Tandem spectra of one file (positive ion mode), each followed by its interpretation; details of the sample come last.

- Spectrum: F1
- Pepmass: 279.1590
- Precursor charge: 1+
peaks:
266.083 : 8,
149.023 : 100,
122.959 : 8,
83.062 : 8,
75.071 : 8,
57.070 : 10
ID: Ion C16H23O4+, likely [M+H]+ of C16H22O4; structure open. Class: Benzene and substituted derivatives. Estimated probability 0.95. Retention time: 18.1 min. Collision energy 30.
Structure candidates for C16H22O4 [M+H]+, most likely first: Diisobutyl phthalate, CC(C)COC(=O)c1ccccc1C(=O)OCC(C)C 30%; Dibutyl phthalate, CCCCOC(=O)c1ccccc1C(=O)OCCCC 15%; not listed 55%
Fragment ions: 149.023 C8H5O3+; 57.070 C4H9+

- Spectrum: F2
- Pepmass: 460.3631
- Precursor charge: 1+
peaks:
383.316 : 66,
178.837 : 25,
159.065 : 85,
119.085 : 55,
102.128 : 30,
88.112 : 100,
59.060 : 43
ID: Ion formula C25H50NO6+; adduct and structure open. Estimated probability 0.96. Retention time: 18.2 min. Collision energy 30.
Fragment ions: 383.316 C23H43O4+; 159.065 C7H11O4+; 119.085 C9H11+

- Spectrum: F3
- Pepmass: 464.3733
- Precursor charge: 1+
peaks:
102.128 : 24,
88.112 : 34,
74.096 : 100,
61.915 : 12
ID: Ion formula C28H50NO4+; adduct and structure open. Estimated probability 0.98. Retention time: 18.1 min. Collision energy 30.
Fragment ions: 102.128 C6H16N+; 88.112 C5H14N+; 74.096 C4H12N+

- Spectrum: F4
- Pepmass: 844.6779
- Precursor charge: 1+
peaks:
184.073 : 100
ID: [M+H]+ of PC 40:1, C48H94NO8P (rule-based lipid annotation). Sum composition; the individual chains are not resolved. Retention time: 18.2 min. Collision energy 30.
Fragment ions: 184.073 C5H15NO4P+

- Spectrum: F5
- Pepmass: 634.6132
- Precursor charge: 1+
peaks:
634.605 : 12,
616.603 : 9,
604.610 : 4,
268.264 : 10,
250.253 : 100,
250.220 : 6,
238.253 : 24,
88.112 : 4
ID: Ion C41H80NO3+, likely [M+H]+ of C41H79NO3; structure open. Estimated probability 0.98. Retention time: 18.2 min. Collision energy 30.
Fragment ions: 634.605 precursor; 616.603 C41H78NO2+; 250.253 C17H32N+; 238.253 C16H32N+; 88.112 C5H14N+

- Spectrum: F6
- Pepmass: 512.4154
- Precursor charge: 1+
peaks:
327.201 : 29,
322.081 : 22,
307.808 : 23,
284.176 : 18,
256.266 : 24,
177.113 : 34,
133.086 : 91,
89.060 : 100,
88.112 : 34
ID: Ion formula C26H58NO8+; adduct and structure open. Class: Organooxygen compounds. Estimated probability 0.99. Retention time: 18.2 min. Collision energy 30.
Fragment ions: 327.201 C14H31O8+; 133.086 C6H13O3+; 89.060 C4H9O2+

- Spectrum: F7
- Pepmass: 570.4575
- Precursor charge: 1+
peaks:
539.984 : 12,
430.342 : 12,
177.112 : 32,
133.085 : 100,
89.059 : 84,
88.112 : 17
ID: Ion C29H64NO9+, likely [M+NH4]+ of C29H60O9; structure open. Class: Organooxygen compounds. Estimated probability 0.92. Retention time: 18.2 min. Collision energy 30.
Structure candidates for C29H60O9 [M+NH4]+, most likely first: CCCCCCCCCCCC(C)OCCOCCOCCOCCOCCOCCOCCOCCO 26%; CCCCCCCCCCCCCOCCOCCOCCOCCOCCOCCOCCOCCO 14%; CCCCCCCCCCC(CC)OCCOCCOCCOCCOCCOCCOCCOCCO (in silico) 4%; CCCCCCC(CCCCCC)OCCOCCOCCOCCOCCOCCOCCOCCO (in silico) 3%; not listed 53%
Fragment ions: 177.112 C8H17O4+; 133.085 C6H13O3+; 89.059 C4H9O2+

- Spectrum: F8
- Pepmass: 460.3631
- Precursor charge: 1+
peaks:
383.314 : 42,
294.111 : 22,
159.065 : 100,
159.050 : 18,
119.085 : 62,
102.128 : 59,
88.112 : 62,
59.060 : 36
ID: Ion formula C25H50NO6+; adduct and structure open. Estimated probability 0.96. Retention time: 18.1 min. Collision energy 30.
Fragment ions: 383.314 C23H43O4+; 159.065 C7H11O4+; 119.085 C9H11+

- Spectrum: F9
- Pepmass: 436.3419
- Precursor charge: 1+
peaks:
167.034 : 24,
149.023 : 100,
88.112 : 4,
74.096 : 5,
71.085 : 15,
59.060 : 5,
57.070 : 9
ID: Ion C26H46NO4+, likely [M+NH4]+ of C26H42O4; structure open. Estimated probability 0.97. Retention time: 18.1 min. Collision energy 30.
Fragment ions: 167.034 C8H7O4+; 149.023 C8H5O3+; 71.085 C5H11+; 57.070 C4H9+

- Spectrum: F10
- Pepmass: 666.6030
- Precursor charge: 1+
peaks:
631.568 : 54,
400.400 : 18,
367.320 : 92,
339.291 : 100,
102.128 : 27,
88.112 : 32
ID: Ion formula C41H80NO5+; adduct and structure open. Estimated probability 1.00. Retention time: 18.1 min. Collision energy 30.
Fragment ions: 367.320 C23H43O3+; 339.291 C24H37N+•

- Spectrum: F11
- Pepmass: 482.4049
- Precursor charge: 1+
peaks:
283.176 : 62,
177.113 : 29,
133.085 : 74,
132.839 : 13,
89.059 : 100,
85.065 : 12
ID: Ion C25H56NO7+, likely [M+NH4]+ of C25H52O7; structure open. Estimated probability 0.93. Retention time: 18.2 min. Collision energy 30.
Structure candidates for C25H52O7 [M+NH4]+, most likely first: CCCCCCCCCCCCCOCCOCCOCCOCCOCCOCCO 28%; CCCCCCCCCCCC(C)OCCOCCOCCOCCOCCOCCO (in silico) 6%; not listed 66%
Fragment ions: 85.065 C5H9O+

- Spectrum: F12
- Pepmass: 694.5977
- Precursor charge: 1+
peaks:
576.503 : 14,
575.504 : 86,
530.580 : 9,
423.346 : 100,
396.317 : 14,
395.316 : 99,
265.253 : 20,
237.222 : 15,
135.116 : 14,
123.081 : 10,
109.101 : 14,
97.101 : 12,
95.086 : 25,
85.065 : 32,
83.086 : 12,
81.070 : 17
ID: Ion formula C42H80NO6+; adduct and structure open. Class: Glycerolipids. Estimated probability 0.98. Retention time: 18.2 min. Collision energy 30.
Fragment ions: 575.504 C40H65NO+•; 423.346 C26H47O4+; 265.253 C18H33O+; 135.116 C10H15+; 123.081 C8H11O+; 109.101 C8H13+; 97.101 C7H13+; 95.086 C7H11+; 85.065 C5H9O+; 83.086 C6H11+; 81.070 C6H9+

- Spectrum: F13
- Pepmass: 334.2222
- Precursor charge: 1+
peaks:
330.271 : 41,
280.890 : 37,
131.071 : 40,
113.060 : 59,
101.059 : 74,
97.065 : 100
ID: Ion formula C16H32NO6+; adduct and structure open. Estimated probability 0.95. Retention time: 18.2 min. Collision energy 30.
Fragment ions: 131.071 C6H11O3+; 113.060 C6H9O2+; 101.059 C5H9O2+; 97.065 C6H9O+

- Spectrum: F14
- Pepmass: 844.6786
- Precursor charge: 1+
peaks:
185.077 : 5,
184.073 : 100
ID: Ion C48H95NO8P+, likely [M+H]+ of C48H94NO8P; structure open. Estimated probability 1.00. Retention time: 18.2 min. Collision energy 30.
Fragment ions: 184.073 C5H15NO4P+

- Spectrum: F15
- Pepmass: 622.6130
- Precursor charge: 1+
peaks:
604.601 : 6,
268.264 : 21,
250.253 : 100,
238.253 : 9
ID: Ion C40H80NO3+, likely [M+H]+ of C40H79NO3; structure open. Estimated probability 0.99. Retention time: 18.1 min. Collision energy 30.
Fragment ions: 604.601 C40H78NO2+; 250.253 C17H32N+; 238.253 C16H32N+

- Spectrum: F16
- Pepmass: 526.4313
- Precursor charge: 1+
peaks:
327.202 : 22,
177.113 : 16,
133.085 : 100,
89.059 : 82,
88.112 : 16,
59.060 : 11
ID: Ion C27H60NO8+, likely [M+NH4]+ of C27H56O8; structure open. Class: Organooxygen compounds. Estimated probability 0.97. Retention time: 18.2 min. Collision energy 30.
Structure candidates for C27H56O8 [M+NH4]+, most likely first: CCCCCCCCCCCCCOCCOCCOCCOCCOCCOCCOCCO 19%; CCCCCCCCCCCC(C)OCCOCCOCCOCCOCCOCCOCCO (in silico) 10%; not listed 71%

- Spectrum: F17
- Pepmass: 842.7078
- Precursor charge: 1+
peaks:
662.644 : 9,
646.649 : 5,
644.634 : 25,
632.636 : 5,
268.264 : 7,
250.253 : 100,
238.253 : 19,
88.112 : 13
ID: Lipid HexCer 43:1;O3 (C49H95NO9, [M+H]+); chains and positions are not fixed. Estimated probability 0.97. Retention time: 18.2 min. Collision energy 30.
Fragment ions: 662.644 C43H84NO3+; 646.649 C43H84NO2+; 644.634 C43H82NO2+; 250.253 C17H32N+; 238.253 C16H32N+; 88.112 C5H14N+

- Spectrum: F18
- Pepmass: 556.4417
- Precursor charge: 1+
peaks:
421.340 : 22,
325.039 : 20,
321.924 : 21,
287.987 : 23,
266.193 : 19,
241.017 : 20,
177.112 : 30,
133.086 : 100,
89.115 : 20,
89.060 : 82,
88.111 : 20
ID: Ion formula C28H62NO9+; adduct and structure open. Estimated probability 0.97. Retention time: 18.2 min. Collision energy 30.
Fragment ions: 177.112 C8H17O4+; 133.086 C6H13O3+; 89.060 C4H9O2+

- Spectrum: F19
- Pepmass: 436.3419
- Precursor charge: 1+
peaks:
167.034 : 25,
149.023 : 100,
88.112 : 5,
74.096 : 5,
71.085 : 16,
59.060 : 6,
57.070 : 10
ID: Ion C26H46NO4+, likely [M+NH4]+ of C26H42O4; structure open. Class: Benzene and substituted derivatives. Estimated probability 0.97. Retention time: 18.2 min. Collision energy 30.
Fragment ions: 167.034 C8H7O4+; 149.023 C8H5O3+; 71.085 C5H11+; 57.070 C4H9+

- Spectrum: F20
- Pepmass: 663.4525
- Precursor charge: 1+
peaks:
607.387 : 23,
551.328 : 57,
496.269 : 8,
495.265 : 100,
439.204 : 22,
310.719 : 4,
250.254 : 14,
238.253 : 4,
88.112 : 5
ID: Tris(2,4-di-tert-butylphenyl)phosphate, C42H63O4P, [M+H]+, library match (level 2). SMILES c1c(C(C)(C)C)ccc(OP(=O)(Oc2ccc(C(C)(C)C)cc2C(C)(C)C)Oc2ccc(C(C)(C)C)cc2C(C)(C)C)c1C(C)(C)C A positional isomer or stereoisomer could give the same spectrum. Retention time: 18.2 min. Collision energy 30.
Fragment ions: 551.328 C34H48O4P+; 495.265 C30H40O4P+

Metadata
Organism or sample type: Caenorhabditis elegans
MS platform: Thermo Orbitrap ID-X Tribrid
Medium: NGM plates with OP50, 51 mM NaCl
Time: day 1 adult
Genotype: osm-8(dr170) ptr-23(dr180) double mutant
Material: whole worms (day 1 adults)
Method: positive mode lipidomics, C18
Sample: sample source: C.Elegans tissue
Study: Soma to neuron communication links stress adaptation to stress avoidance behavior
